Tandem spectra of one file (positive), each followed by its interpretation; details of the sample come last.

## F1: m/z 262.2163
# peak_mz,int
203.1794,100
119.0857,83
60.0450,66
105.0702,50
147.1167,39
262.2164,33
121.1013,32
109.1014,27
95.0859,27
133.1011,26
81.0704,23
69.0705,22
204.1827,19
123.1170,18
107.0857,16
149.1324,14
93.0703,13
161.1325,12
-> Composition C17H28NO+; not identified further. (p = 0.99). Elutes at 6.3 min.
Peak formulas, by exact mass: m/z 262.2164 C17H28NO+ precursor; m/z 203.1794 C15H23+ (C2H5NO lost); m/z 119.0857 C9H11+; m/z 109.1014 C8H13+; m/z 107.0857 C8H11+; m/z 105.0702 C8H9+; m/z 95.0859 C7H11+; m/z 93.0703 C7H9+; m/z 81.0704 C6H9+; m/z 69.0705 C5H9+; m/z 60.0450 C2H6NO+

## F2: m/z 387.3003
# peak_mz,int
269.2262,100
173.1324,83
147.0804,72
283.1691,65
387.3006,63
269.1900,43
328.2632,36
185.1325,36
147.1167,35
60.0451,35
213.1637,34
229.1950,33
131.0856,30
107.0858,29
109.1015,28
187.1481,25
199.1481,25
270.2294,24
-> Composition C24H39N2O2+; not identified further. Another ion of the same compound would help confirm this. (p = 0.96). Elutes at 6.3 min.
Peak formulas, by exact mass: m/z 387.3006 C24H39N2O2+ precursor; m/z 328.2632 C22H34NO+ (C2H5NO lost); m/z 269.2262 C20H29+; m/z 269.1900 C19H25O+; m/z 229.1950 C17H25+; m/z 213.1637 C16H21+; m/z 199.1481 C15H19+; m/z 187.1481 C14H19+; m/z 147.0804 C10H11O+; m/z 109.1015 C8H13+; m/z 107.0858 C8H11+; m/z 60.0451 C2H6NO+

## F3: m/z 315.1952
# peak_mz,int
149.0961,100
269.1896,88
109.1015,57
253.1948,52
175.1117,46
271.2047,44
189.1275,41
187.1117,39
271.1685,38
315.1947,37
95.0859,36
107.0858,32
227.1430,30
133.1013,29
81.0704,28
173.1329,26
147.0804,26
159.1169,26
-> Composition C20H27O3+; not identified further. (p = 0.99). Elutes at 6.3 min.
Peak formulas, by exact mass: m/z 315.1947 C20H27O3+ precursor; m/z 269.1896 C19H25O+ (CH2O2 lost); m/z 253.1948 C19H25+ (CH2O3 lost); m/z 227.1430 C16H19O+ (C4H8O2 lost); m/z 189.1275 C13H17O+; m/z 187.1117 C13H15O+; m/z 175.1117 C12H15O+; m/z 149.0961 C10H13O+; m/z 147.0804 C10H11O+; m/z 109.1015 C8H13+; m/z 107.0858 C8H11+; m/z 95.0859 C7H11+; m/z 81.0704 C6H9+

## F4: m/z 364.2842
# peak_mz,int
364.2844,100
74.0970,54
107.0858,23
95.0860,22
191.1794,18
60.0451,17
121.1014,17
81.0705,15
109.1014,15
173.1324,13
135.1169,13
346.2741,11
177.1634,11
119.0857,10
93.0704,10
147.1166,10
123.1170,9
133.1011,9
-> Composition C22H38NO3+; not identified further. (p = 1.00). Elutes at 6.3 min.
Peak formulas, by exact mass: m/z 364.2844 C22H38NO3+ precursor; m/z 346.2741 C22H36NO2+ (H2O lost); m/z 191.1794 C14H23+; m/z 177.1634 C13H21+; m/z 119.0857 C9H11+; m/z 109.1014 C8H13+; m/z 107.0858 C8H11+; m/z 95.0860 C7H11+; m/z 93.0704 C7H9+; m/z 81.0705 C6H9+; m/z 74.0970 C4H12N+; m/z 60.0451 C2H6NO+

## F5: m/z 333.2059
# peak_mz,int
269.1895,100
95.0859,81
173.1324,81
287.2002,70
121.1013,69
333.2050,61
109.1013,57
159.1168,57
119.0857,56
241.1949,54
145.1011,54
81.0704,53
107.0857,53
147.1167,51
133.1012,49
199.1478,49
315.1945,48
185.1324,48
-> Composition C20H29O4+; not identified further. (p = 1.00). Elutes at 6.3 min.
Peak formulas, by exact mass: m/z 333.2050 C20H29O4+ precursor; m/z 287.2002 C19H27O2+ (CH2O2 lost); m/z 269.1895 C19H25O+ (CH2O2 + H2O lost); m/z 241.1949 C18H25+ (C2H4O4 lost); m/z 199.1478 C15H19+; m/z 119.0857 C9H11+; m/z 109.1013 C8H13+; m/z 107.0857 C8H11+; m/z 95.0859 C7H11+; m/z 81.0704 C6H9+

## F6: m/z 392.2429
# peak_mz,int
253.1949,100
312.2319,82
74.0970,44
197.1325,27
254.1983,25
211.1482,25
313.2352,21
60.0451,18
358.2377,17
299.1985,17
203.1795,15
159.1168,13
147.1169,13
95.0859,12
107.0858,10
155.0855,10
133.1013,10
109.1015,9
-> Composition C22H34NO5+; not identified further. (p = 0.95). Elutes at 6.4 min.
Peak formulas, by exact mass: m/z 312.2319 C21H30NO+ (CH4O4 lost); m/z 253.1949 C19H25+; m/z 211.1482 C16H19+; m/z 203.1795 C15H23+; m/z 197.1325 C15H17+; m/z 155.0855 C12H11+; m/z 109.1015 C8H13+; m/z 107.0858 C8H11+; m/z 95.0859 C7H11+; m/z 74.0970 C4H12N+; m/z 60.0451 C2H6NO+

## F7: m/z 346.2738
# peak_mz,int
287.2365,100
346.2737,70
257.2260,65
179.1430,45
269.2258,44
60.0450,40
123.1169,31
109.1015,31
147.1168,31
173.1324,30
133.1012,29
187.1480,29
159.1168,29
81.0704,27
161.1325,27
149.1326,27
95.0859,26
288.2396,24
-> Composition C22H36NO2+; not identified further. (p = 0.98). Elutes at 6.4 min.
Peak formulas, by exact mass: m/z 346.2737 C22H36NO2+ precursor; m/z 287.2365 C20H31O+ (C2H5NO lost); m/z 269.2258 C20H29+ (C2H7NO2 lost); m/z 257.2260 C19H29+ (C3H7NO2 lost); m/z 187.1480 C14H19+; m/z 179.1430 C12H19O+; m/z 109.1015 C8H13+; m/z 95.0859 C7H11+; m/z 81.0704 C6H9+; m/z 60.0450 C2H6NO+

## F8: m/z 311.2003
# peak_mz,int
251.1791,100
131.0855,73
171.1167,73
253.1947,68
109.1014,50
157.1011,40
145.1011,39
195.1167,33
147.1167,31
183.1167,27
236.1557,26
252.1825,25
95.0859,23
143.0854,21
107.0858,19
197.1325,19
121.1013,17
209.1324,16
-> Composition C21H27O2+; not identified further. Class: Prenol lipids. (p = 1.00). Elutes at 6.4 min.
Peak formulas, by exact mass: m/z 253.1947 C19H25+ (C2H2O2 lost); m/z 251.1791 C19H23+ (C2H4O2 lost); m/z 236.1557 C18H20+•; m/z 209.1324 C16H17+; m/z 197.1325 C15H17+; m/z 195.1167 C15H15+; m/z 183.1167 C14H15+; m/z 143.0854 C11H11+; m/z 109.1014 C8H13+; m/z 107.0858 C8H11+; m/z 95.0859 C7H11+

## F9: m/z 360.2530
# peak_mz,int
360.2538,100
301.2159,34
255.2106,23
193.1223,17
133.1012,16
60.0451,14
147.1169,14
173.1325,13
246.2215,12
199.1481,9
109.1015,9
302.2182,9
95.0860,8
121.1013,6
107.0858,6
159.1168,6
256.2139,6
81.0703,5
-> Likely formula C22H33NO3 ([M+H]+, ion C22H34NO3+). (p = 0.97). Elutes at 6.4 min.
Peak formulas, by exact mass: m/z 360.2538 C22H34NO3+ precursor; m/z 301.2159 C20H29O2+ (C2H5NO lost); m/z 255.2106 C19H27+; m/z 246.2215 C17H28N+; m/z 199.1481 C15H19+; m/z 193.1223 C12H17O2+; m/z 109.1015 C8H13+; m/z 107.0858 C8H11+; m/z 95.0860 C7H11+; m/z 81.0703 C6H9+; m/z 60.0451 C2H6NO+

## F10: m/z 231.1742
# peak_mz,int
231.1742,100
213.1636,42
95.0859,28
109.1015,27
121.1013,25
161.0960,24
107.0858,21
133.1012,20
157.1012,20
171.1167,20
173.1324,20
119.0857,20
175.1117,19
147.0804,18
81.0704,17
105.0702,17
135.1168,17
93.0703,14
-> Composition C16H23O+; not identified further. (p = 1.00). Elutes at 6.4 min.
Peak formulas, by exact mass: m/z 231.1742 C16H23O+ precursor; m/z 213.1636 C16H21+ (H2O lost); m/z 175.1117 C12H15O+ (C4H8 lost); m/z 161.0960 C11H13O+ (C5H10 lost); m/z 147.0804 C10H11O+ (C6H12 lost); m/z 119.0857 C9H11+; m/z 109.1015 C8H13+; m/z 107.0858 C8H11+; m/z 105.0702 C8H9+; m/z 95.0859 C7H11+; m/z 93.0703 C7H9+; m/z 81.0704 C6H9+

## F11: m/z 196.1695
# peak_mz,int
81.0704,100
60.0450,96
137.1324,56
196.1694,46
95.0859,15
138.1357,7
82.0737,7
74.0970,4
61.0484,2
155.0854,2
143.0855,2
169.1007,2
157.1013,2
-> Likely formula C12H21NO ([M+H]+, ion C12H22NO+). (p = 0.98). Elutes at 6.4 min.
Peak formulas, by exact mass: m/z 196.1694 C12H22NO+ precursor; m/z 137.1324 C10H17+ (C2H5NO lost); m/z 95.0859 C7H11+; m/z 81.0704 C6H9+; m/z 74.0970 C4H12N+; m/z 60.0450 C2H6NO+
Structure candidates for C12H21NO [M+H]+, most likely first: N-(2,3,3-trimethyl-2-bicyclo[2.2.1]heptanyl)acetamide, CC(=O)NC1(C)C2CCC(C2)C1(C)C: 0.33; N-[2-(4-methylcyclohex-3-en-1-yl)propan-2-yl]acetamide, CC(=O)NC(C)(C)C1CC=C(C)CC1: 0.07; N-(1,3,3-trimethyl-2-bicyclo[2.2.1]heptanyl)acetamide, CC(=O)NC1C2(C)CCC(C2)C1(C)C: 0.05; N-(1,7,7-trimethyl-2-bicyclo[2.2.1]heptanyl)acetamide, CC(=O)NC1CC2CCC1(C)C2(C)C: 0.05; CC(=O)NC12CCC(C1)C(C)(C)C2C: 0.04; something else: 0.46

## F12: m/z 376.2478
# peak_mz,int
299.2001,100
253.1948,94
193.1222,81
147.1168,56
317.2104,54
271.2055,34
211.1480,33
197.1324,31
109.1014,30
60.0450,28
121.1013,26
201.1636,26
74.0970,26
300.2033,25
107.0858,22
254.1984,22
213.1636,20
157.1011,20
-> Composition C22H34NO4+; not identified further. (p = 1.00). Elutes at 6.4 min.
Peak formulas, by exact mass: m/z 299.2001 C20H27O2+ (C2H7NO2 lost); m/z 271.2055 C19H27O+; m/z 253.1948 C19H25+; m/z 213.1636 C16H21+; m/z 211.1480 C16H19+; m/z 201.1636 C15H21+; m/z 197.1324 C15H17+; m/z 193.1222 C12H17O2+; m/z 109.1014 C8H13+; m/z 107.0858 C8H11+

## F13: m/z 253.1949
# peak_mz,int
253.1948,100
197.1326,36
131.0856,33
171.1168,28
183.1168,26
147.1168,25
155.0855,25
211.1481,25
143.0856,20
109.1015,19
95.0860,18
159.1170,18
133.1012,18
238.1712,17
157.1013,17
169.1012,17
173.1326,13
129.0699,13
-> Composition C19H25+; not identified further. (p = 1.00). Elutes at 6.4 min.
Peak formulas, by exact mass: m/z 253.1948 C19H25+ precursor; m/z 238.1712 C18H22+•; m/z 211.1481 C16H19+ (C3H6 lost); m/z 197.1326 C15H17+ (C4H8 lost); m/z 183.1168 C14H15+ (C5H10 lost); m/z 169.1012 C13H13+ (C6H12 lost); m/z 155.0855 C12H11+ (C7H14 lost); m/z 143.0856 C11H11+; m/z 129.0699 C10H9+; m/z 109.1015 C8H13+; m/z 95.0860 C7H11+

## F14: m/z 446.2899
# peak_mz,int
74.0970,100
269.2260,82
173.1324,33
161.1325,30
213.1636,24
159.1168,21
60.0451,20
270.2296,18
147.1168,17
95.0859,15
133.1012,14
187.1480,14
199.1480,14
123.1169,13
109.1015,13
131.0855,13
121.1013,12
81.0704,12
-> Composition C26H40NO5+; not identified further. (p = 0.98). Elutes at 6.4 min.
Peak formulas, by exact mass: m/z 269.2260 C20H29+; m/z 213.1636 C16H21+; m/z 199.1480 C15H19+; m/z 187.1480 C14H19+; m/z 109.1015 C8H13+; m/z 95.0859 C7H11+; m/z 81.0704 C6H9+; m/z 74.0970 C4H12N+; m/z 60.0451 C2H6NO+

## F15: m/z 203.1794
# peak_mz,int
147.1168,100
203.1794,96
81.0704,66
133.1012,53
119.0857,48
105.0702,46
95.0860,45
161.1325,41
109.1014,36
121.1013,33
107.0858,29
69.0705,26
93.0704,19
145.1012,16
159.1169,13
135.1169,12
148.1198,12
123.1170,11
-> Composition C15H23+; not identified further. (p = 1.00). Elutes at 6.4 min.
Peak formulas, by exact mass: m/z 203.1794 C15H23+ precursor; m/z 119.0857 C9H11+ (C6H12 lost); m/z 109.1014 C8H13+ (C7H10 lost); m/z 107.0858 C8H11+ (C7H12 lost); m/z 105.0702 C8H9+ (C7H14 lost); m/z 95.0860 C7H11+; m/z 93.0704 C7H9+; m/z 81.0704 C6H9+; m/z 69.0705 C5H9+

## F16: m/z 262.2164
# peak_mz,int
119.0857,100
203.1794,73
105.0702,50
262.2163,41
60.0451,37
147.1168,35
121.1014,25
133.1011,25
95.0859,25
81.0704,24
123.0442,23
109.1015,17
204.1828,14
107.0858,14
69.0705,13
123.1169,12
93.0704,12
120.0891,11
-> Composition C17H28NO+; not identified further. (p = 0.99). Elutes at 6.4 min.
Peak formulas, by exact mass: m/z 262.2163 C17H28NO+ precursor; m/z 203.1794 C15H23+ (C2H5NO lost); m/z 119.0857 C9H11+; m/z 109.1015 C8H13+; m/z 107.0858 C8H11+; m/z 105.0702 C8H9+; m/z 95.0859 C7H11+; m/z 93.0704 C7H9+; m/z 81.0704 C6H9+; m/z 69.0705 C5H9+; m/z 60.0451 C2H6NO+

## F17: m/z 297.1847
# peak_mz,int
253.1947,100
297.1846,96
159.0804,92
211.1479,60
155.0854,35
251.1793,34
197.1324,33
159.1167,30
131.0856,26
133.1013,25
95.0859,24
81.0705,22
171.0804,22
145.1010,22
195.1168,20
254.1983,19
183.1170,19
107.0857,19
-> Composition C20H25O2+; not identified further. (p = 1.00). Elutes at 6.4 min.
Peak formulas, by exact mass: m/z 297.1846 C20H25O2+ precursor; m/z 253.1947 C19H25+ (CO2 lost); m/z 251.1793 C19H23+ (CH2O2 lost); m/z 211.1479 C16H19+ (C4H6O2 lost); m/z 197.1324 C15H17+; m/z 195.1168 C15H15+; m/z 183.1170 C14H15+; m/z 171.0804 C12H11O+; m/z 159.0804 C11H11O+; m/z 155.0854 C12H11+; m/z 107.0857 C8H11+; m/z 95.0859 C7H11+; m/z 81.0705 C6H9+

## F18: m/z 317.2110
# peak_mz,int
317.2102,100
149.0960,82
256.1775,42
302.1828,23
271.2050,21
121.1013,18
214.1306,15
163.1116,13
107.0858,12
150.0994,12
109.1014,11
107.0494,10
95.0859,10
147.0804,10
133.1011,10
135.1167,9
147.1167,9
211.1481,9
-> Composition C20H29O3+; not identified further. (p = 1.00) Possibly an in-source product of F12. Elutes at 6.4 min.
Peak formulas, by exact mass: m/z 317.2102 C20H29O3+ precursor; m/z 271.2050 C19H27O+ (CH2O2 lost); m/z 211.1481 C16H19+; m/z 163.1116 C11H15O+; m/z 149.0960 C10H13O+; m/z 147.0804 C10H11O+; m/z 109.1014 C8H13+; m/z 107.0858 C8H11+; m/z 107.0494 C7H7O+; m/z 95.0859 C7H11+

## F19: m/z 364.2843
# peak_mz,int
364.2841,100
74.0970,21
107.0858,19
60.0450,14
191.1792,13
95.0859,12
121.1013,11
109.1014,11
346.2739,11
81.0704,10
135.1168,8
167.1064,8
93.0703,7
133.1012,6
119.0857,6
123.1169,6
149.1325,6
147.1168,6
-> Composition C22H38NO3+; not identified further. (p = 1.00). Elutes at 6.4 min.
Peak formulas, by exact mass: m/z 364.2841 C22H38NO3+ precursor; m/z 346.2739 C22H36NO2+ (H2O lost); m/z 191.1792 C14H23+; m/z 167.1064 C10H15O2+; m/z 119.0857 C9H11+; m/z 109.1014 C8H13+; m/z 107.0858 C8H11+; m/z 95.0859 C7H11+; m/z 93.0703 C7H9+; m/z 81.0704 C6H9+; m/z 74.0970 C4H12N+; m/z 60.0450 C2H6NO+

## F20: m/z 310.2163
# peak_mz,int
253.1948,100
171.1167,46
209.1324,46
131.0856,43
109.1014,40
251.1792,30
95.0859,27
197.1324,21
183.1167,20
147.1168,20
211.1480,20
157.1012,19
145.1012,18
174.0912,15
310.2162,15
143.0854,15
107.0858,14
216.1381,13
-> Tentative composition C21H28NO+. (p = 0.79). Elutes at 6.4 min.
Peak formulas, by exact mass: m/z 310.2162 C21H28NO+ precursor; m/z 253.1948 C19H25+ (C2H3NO lost); m/z 251.1792 C19H23+ (C2H5NO lost); m/z 216.1381 C14H18NO+ (C7H10 lost); m/z 211.1480 C16H19+ (C5H9NO lost); m/z 209.1324 C16H17+; m/z 197.1324 C15H17+; m/z 183.1167 C14H15+; m/z 174.0912 C11H12NO+; m/z 143.0854 C11H11+; m/z 109.1014 C8H13+; m/z 107.0858 C8H11+; m/z 95.0859 C7H11+

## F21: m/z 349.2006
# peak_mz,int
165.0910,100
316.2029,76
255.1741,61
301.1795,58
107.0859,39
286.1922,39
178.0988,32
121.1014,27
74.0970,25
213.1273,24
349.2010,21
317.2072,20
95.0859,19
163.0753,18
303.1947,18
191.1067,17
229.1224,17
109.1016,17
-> Likely formula C20H28O5 ([M+H]+, ion C20H29O5+). (p = 0.98). Elutes at 6.4 min.
Peak formulas, by exact mass: m/z 349.2010 C20H29O5+ precursor; m/z 301.1795 C19H25O3+ (CH4O2 lost); m/z 286.1922 C19H26O2+•; m/z 255.1741 C18H23O+ (C2H6O4 lost); m/z 229.1224 C15H17O2+; m/z 213.1273 C15H17O+; m/z 191.1067 C12H15O2+; m/z 178.0988 C11H14O2+•; m/z 165.0910 C10H13O2+; m/z 163.0753 C10H11O2+; m/z 109.1016 C8H13+; m/z 107.0859 C8H11+; m/z 95.0859 C7H11+

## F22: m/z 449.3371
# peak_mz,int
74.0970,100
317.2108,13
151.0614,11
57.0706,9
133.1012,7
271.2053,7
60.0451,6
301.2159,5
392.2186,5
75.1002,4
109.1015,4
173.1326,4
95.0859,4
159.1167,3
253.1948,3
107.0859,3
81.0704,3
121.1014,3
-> Composition C26H45N2O4+; not identified further. Another ion of the same compound would help confirm this. (p = 0.90). Elutes at 6.4 min.
Peak formulas, by exact mass: m/z 317.2108 C20H29O3+; m/z 301.2159 C20H29O2+; m/z 271.2053 C19H27O+; m/z 109.1015 C8H13+; m/z 74.0970 C4H12N+; m/z 60.0451 C2H6NO+; m/z 57.0706 C4H9+

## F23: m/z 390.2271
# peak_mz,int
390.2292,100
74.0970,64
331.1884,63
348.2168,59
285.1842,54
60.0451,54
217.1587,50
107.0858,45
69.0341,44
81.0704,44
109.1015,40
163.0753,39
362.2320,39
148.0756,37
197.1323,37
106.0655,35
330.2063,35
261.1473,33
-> Composition C22H32NO5+; not identified further. (p = 0.98). Elutes at 6.5 min.
Peak formulas, by exact mass: m/z 390.2292 C22H32NO5+ precursor; m/z 362.2320 C21H32NO4+ (CO lost); m/z 348.2168 C20H30NO4+ (C2H2O lost); m/z 330.2063 C20H28NO3+ (C2H4O2 lost); m/z 217.1587 C15H21O+; m/z 197.1323 C15H17+; m/z 163.0753 C10H11O2+; m/z 148.0756 C9H10NO+; m/z 109.1015 C8H13+; m/z 107.0858 C8H11+; m/z 106.0655 C7H8N+; m/z 81.0704 C6H9+; m/z 74.0970 C4H12N+; m/z 69.0341 C4H5O+; m/z 60.0451 C2H6NO+

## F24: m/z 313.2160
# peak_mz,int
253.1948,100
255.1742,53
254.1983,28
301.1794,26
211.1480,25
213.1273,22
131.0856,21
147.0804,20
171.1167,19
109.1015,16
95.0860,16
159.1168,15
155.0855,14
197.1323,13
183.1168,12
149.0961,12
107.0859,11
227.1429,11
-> Composition C21H29O2+; not identified further. (p = 1.00). Elutes at 6.5 min.
Peak formulas, by exact mass: m/z 255.1742 C18H23O+ (C3H6O lost); m/z 253.1948 C19H25+ (C2H4O2 lost); m/z 227.1429 C16H19O+ (C5H10O lost); m/z 213.1273 C15H17O+; m/z 211.1480 C16H19+; m/z 197.1323 C15H17+; m/z 183.1168 C14H15+; m/z 155.0855 C12H11+; m/z 149.0961 C10H13O+; m/z 147.0804 C10H11O+; m/z 109.1015 C8H13+; m/z 107.0859 C8H11+; m/z 95.0860 C7H11+

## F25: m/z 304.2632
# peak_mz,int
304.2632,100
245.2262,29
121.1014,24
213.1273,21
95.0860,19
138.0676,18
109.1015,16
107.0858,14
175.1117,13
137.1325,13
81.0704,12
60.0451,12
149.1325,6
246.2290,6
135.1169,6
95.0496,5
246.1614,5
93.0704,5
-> Composition C20H34NO+; not identified further. (p = 0.99). Elutes at 6.5 min.
Peak formulas, by exact mass: m/z 304.2632 C20H34NO+ precursor; m/z 245.2262 C18H29+ (C2H5NO lost); m/z 175.1117 C12H15O+; m/z 137.1325 C10H17+; m/z 109.1015 C8H13+; m/z 107.0858 C8H11+; m/z 95.0860 C7H11+; m/z 95.0496 C6H7O+; m/z 93.0704 C7H9+; m/z 81.0704 C6H9+; m/z 60.0451 C2H6NO+

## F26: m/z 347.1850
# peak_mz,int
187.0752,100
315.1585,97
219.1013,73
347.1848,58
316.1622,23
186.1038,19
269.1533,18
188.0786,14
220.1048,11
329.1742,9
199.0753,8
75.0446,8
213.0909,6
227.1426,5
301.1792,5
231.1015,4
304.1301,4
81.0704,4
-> Composition C20H27O5+; not identified further. (p = 1.00). Elutes at 6.5 min.
Peak formulas, by exact mass: m/z 347.1848 C20H27O5+ precursor; m/z 329.1742 C20H25O4+ (H2O lost); m/z 315.1585 C19H23O4+ (CH4O lost); m/z 301.1792 C19H25O3+ (CH2O2 lost); m/z 269.1533 C18H21O2+ (C2H6O3 lost); m/z 231.1015 C14H15O3+; m/z 227.1426 C16H19O+; m/z 219.1013 C13H15O3+; m/z 213.0909 C14H13O2+; m/z 199.0753 C13H11O2+; m/z 187.0752 C12H11O2+; m/z 186.1038 C13H14O+•; m/z 81.0704 C6H9+; m/z 75.0446 C3H7O2+

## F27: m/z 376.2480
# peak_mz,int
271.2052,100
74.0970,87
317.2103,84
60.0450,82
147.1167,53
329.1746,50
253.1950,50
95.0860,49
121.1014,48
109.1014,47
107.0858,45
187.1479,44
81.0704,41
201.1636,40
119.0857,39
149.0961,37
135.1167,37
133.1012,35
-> Composition C22H34NO4+; not identified further. (p = 0.99). Elutes at 6.5 min.
Peak formulas, by exact mass: m/z 271.2052 C19H27O+; m/z 253.1950 C19H25+; m/z 201.1636 C15H21+; m/z 187.1479 C14H19+; m/z 149.0961 C10H13O+; m/z 119.0857 C9H11+; m/z 109.1014 C8H13+; m/z 107.0858 C8H11+; m/z 95.0860 C7H11+; m/z 81.0704 C6H9+; m/z 74.0970 C4H12N+; m/z 60.0450 C2H6NO+

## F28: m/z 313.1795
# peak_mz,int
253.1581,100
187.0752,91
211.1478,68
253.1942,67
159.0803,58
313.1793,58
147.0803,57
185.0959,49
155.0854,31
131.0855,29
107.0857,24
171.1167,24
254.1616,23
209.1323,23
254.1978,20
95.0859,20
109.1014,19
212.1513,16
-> Composition C20H25O3+; not identified further. (p = 1.00). Elutes at 6.5 min.
Peak formulas, by exact mass: m/z 313.1793 C20H25O3+ precursor; m/z 253.1581 C18H21O+ (C2H4O2 lost); m/z 211.1478 C16H19+; m/z 209.1323 C16H17+; m/z 187.0752 C12H11O2+; m/z 185.0959 C13H13O+; m/z 159.0803 C11H11O+; m/z 155.0854 C12H11+; m/z 147.0803 C10H11O+; m/z 109.1014 C8H13+; m/z 107.0857 C8H11+; m/z 95.0859 C7H11+

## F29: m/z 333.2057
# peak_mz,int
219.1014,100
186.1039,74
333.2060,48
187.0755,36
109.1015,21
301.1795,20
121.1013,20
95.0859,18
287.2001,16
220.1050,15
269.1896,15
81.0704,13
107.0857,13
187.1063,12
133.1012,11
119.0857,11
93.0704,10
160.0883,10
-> Likely formula C20H28O4 ([M+H]+, ion C20H29O4+). (p = 0.94). Elutes at 6.5 min.
Peak formulas, by exact mass: m/z 333.2060 C20H29O4+ precursor; m/z 301.1795 C19H25O3+ (CH4O lost); m/z 287.2001 C19H27O2+ (CH2O2 lost); m/z 269.1896 C19H25O+ (CH2O2 + H2O lost); m/z 219.1014 C13H15O3+; m/z 187.0755 C12H11O2+; m/z 186.1039 C13H14O+•; m/z 160.0883 C11H12O+•; m/z 119.0857 C9H11+; m/z 109.1015 C8H13+; m/z 107.0857 C8H11+; m/z 95.0859 C7H11+; m/z 93.0704 C7H9+; m/z 81.0704 C6H9+

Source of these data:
Source given for the study: environmental samples
Instrument: Q Exactive HF
Study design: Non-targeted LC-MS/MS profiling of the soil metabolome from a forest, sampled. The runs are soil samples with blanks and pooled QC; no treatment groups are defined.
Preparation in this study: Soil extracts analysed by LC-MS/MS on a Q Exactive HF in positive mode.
Material: forest soil
Method: positive mode LC-MS/MS, Q Exactive HF
Setting: forest
Title: Tuebingen Forest Soil Meta-Metabolome
